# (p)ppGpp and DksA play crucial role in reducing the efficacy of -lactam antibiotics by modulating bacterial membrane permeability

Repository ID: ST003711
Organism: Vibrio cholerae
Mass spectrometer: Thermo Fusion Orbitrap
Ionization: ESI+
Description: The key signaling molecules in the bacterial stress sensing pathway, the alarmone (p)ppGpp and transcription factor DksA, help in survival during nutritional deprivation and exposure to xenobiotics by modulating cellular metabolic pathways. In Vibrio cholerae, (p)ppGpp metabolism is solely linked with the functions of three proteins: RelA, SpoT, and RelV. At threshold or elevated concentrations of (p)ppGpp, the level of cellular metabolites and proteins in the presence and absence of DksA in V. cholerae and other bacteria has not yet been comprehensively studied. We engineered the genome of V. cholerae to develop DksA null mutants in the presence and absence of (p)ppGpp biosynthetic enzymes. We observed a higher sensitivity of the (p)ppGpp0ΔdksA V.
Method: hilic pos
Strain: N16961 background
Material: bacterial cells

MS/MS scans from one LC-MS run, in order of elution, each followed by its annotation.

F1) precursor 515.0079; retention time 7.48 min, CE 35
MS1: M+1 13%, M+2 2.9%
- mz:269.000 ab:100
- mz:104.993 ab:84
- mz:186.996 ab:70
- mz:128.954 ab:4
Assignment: Unknown.

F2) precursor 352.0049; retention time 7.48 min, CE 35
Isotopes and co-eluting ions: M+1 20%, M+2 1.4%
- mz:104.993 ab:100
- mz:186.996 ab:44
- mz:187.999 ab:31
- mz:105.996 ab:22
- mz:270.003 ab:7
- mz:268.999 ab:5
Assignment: No annotation.

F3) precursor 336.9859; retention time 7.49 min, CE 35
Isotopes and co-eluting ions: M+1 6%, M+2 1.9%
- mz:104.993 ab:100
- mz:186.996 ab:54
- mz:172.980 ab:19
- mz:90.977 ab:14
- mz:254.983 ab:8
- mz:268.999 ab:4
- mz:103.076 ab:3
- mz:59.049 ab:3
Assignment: Unknown.

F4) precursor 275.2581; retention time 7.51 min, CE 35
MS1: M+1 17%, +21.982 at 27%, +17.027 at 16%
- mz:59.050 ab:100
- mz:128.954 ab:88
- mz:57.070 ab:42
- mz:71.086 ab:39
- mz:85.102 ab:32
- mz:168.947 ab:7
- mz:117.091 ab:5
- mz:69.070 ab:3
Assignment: Ion C16H35O3+, likely [M+H]+ of C16H34O3; structure open. (p = 0.94).
Candidates for C16H34O3 [M+H]+, with the chance of each: 1-(1-decoxypropan-2-yloxy)propan-2-ol, CCCCCCCCCCOCC(C)OCC(C)O, p=0.11; CC(C)CCCC(C)CCOCC(C)OCC(C)O (in silico), p=0.08; not listed, p=0.81

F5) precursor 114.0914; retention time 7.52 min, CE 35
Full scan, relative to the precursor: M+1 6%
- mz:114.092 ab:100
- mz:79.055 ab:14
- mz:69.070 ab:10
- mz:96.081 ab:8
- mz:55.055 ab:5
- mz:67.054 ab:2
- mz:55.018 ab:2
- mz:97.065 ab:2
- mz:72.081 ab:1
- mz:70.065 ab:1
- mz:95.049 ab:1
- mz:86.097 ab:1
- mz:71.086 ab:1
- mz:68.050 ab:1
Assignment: Composition C6H12NO+; not identified further. (p = 1.00)

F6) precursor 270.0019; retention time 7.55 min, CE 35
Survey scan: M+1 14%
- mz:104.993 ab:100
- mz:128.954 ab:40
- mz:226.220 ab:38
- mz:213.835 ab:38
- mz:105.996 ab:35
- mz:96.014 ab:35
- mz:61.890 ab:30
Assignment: No annotation.

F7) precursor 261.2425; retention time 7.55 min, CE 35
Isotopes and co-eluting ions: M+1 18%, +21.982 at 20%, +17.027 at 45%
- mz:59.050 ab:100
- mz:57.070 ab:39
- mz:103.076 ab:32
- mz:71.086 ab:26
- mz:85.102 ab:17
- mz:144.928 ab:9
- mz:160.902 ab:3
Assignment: Ion C15H33O3+, likely [M+H]+ of C15H32O3; structure open. Likely class: Organooxygen compounds. (p = 0.96).
Candidates for C15H32O3 [M+H]+, with the chance of each: 1-[2-(2-methoxyethoxy)ethoxy]decane, CCCCCCCCCCOCCOCCOC, p=0.45; not listed, p=0.55

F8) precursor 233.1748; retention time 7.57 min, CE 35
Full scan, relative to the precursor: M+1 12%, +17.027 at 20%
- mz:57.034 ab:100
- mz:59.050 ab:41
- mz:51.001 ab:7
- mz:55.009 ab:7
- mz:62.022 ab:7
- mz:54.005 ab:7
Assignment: Composition C12H25O4+; not identified further. (p = 0.91).
Candidates, with the chance of each: Tetrapropylene glycol, CC(O)COC(C)COC(C)COC(C)CO as [M+H-H2O]+, p=0.06; 3-[3-(3-prop-2-enoxypropoxy)propoxy]propan-1-ol, C=CCOCCCOCCCOCCCO as [M+H]+, p=0.06; CC=COC(C)COCC(C)OCC(C)O as [M+H]+ (in silico), p=0.03; not listed, p=0.85

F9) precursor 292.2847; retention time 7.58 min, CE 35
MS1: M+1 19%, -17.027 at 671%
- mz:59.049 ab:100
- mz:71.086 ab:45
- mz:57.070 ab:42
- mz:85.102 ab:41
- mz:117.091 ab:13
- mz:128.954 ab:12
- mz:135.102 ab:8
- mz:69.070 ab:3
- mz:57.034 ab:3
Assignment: Ion C16H38NO3+, likely [M+NH4]+ of C16H34O3; structure open. (p = 0.95)

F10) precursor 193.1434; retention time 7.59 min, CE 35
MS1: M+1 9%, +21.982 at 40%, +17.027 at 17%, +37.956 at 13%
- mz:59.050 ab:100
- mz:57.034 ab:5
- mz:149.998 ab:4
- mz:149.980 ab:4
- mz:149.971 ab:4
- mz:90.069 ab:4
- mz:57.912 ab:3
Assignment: Ion C9H21O4+, likely [M+H]+ of C9H20O4; structure open. Likely class: Organooxygen compounds. (p = 0.95).
Candidates for C9H20O4 [M+H]+, with the chance of each: 2-[2-(2-hydroxypropoxy)propoxy]propan-1-ol, CC(O)COC(C)COC(C)CO, p=0.06; 1-[2-(2-hydroxypropoxy)propoxy]propan-2-ol, CC(O)COCC(C)OCC(C)O, p=0.06; not listed, p=0.88

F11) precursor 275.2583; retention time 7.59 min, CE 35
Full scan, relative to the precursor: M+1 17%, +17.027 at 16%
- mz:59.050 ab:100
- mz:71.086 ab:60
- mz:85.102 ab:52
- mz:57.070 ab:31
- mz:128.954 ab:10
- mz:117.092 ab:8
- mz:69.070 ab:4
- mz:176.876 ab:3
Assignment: Ion C16H35O3+, likely [M+H]+ of C16H34O3; structure open. (p = 0.98).
Candidates for C16H34O3 [M+H]+, with the chance of each: 1-(1-decoxypropan-2-yloxy)propan-2-ol, CCCCCCCCCCOCC(C)OCC(C)O, p=0.11; CC(C)CCCC(C)CCOCC(C)OCC(C)O (in silico), p=0.08; not listed, p=0.81

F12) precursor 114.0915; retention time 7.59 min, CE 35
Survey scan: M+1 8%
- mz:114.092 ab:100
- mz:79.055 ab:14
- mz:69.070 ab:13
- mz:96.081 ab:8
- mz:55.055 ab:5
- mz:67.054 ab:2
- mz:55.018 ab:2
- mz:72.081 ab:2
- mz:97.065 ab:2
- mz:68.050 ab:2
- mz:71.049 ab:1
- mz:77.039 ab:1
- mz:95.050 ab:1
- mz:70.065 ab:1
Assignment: Composition C6H12NO+; not identified further. (p = 1.00)
